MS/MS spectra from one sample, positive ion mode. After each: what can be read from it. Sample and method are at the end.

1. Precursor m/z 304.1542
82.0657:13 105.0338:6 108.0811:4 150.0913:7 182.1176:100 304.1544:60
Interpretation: Putatively Cocaine (C17H21NO4, [M+H]+): c1(C(=O)OC2CC3CCC(C2C(=O)OC)N3C)ccccc1. Retention 307 s.
Annotated peaks: 82.0657 C5H8N+; 105.0338 C7H5O+ benzoyl; 108.0811 C7H10N+; 150.0913 C9H12NO+; 182.1176 C10H16NO2+ (piece *C1CC2CCC(C1C(=O)OC)N2C); 304.1544 C17H22NO4+ precursor

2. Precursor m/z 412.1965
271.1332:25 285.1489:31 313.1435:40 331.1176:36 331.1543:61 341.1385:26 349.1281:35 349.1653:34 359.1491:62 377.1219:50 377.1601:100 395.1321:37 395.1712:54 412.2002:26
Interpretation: Ion C20H30NO8+, likely [M+NH4]+ of C20H26O8; structure open. Estimated probability 0.95. Retention 303 s.
Annotated peaks: 271.1332 C17H19O3+; 285.1489 C18H21O3+; 313.1435 C19H21O4+ (CH9NO4 lost); 331.1543 C19H23O5+ (CH7NO3 lost); 341.1385 C20H21O5+ (H9NO3 lost); 349.1653 C19H25O6+ (CH5NO2 lost); 359.1491 C20H23O6+ (2 H2O + NH3 lost); 377.1601 C20H25O7+ (H2O + NH3 lost); 395.1712 C20H27O8+ (NH3 lost); 412.2002 C20H30NO8+ precursor

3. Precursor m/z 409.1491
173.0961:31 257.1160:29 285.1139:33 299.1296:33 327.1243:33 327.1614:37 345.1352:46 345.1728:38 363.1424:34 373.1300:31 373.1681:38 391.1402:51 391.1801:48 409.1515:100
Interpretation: Ion C20H25O9+, likely [M+H]+ of C20H24O9; structure open. Estimated probability 0.93. Retention 306 s.
Annotated peaks: 173.0961 C12H13O+; 285.1139 C17H17O4+; 299.1296 C18H19O4+; 327.1243 C19H19O5+ (CH6O4 lost); 345.1352 C19H21O6+ (CH2O2 + H2O lost); 373.1300 C20H21O7+ (2 H2O lost); 391.1402 C20H23O8+ (H2O lost); 409.1515 C20H25O9+ precursor

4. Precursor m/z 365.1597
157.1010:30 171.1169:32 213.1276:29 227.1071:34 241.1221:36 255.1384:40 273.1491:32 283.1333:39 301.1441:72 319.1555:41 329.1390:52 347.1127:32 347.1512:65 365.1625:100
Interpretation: Ion C19H25O7+, likely [M+H]+ of C19H24O7; structure open. Estimated probability 0.90. Retention 304 s.
Annotated peaks: 157.1010 C12H13+; 171.1169 C13H15+; 213.1276 C15H17O+; 227.1071 C15H15O2+; 241.1221 C16H17O2+; 255.1384 C17H19O2+; 273.1491 C17H21O3+ (C2H4O4 lost); 283.1333 C18H19O3+ (CH6O4 lost); 301.1441 C18H21O4+ (CH2O2 + H2O lost); 319.1555 C18H23O5+ (CH2O2 lost); 329.1390 C19H21O5+ (2 H2O lost); 365.1625 C19H25O7+ precursor

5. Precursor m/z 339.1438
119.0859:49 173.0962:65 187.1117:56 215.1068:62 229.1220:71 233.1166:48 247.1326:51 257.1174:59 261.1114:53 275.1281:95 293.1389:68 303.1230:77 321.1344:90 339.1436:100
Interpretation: Ion formula C17H23O7+; adduct and structure open. Estimated probability 1.00. Retention 305 s.
Annotated peaks: 119.0859 C9H11+; 173.0962 C12H13O+; 187.1117 C13H15O+; 215.1068 C14H15O2+; 229.1220 C15H17O2+; 247.1326 C15H19O3+ (C2H4O4 lost); 257.1174 C16H17O3+ (CH6O4 lost); 275.1281 C16H19O4+ (CH2O2 + H2O lost); 293.1389 C16H21O5+ (CH2O2 lost); 303.1230 C17H19O5+ (2 H2O lost); 321.1344 C17H21O6+ (H2O lost); 339.1436 C17H23O7+ precursor

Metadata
Source given for the study: environmental samples
MS platform: Q Exactive
Setting: coastal seawater pier
Storage ph: 2
Time: 20 h
Material: seawater extracted on PPL resin
Treatment: xenobiotic mix spike
Dose: 10 ng
Title: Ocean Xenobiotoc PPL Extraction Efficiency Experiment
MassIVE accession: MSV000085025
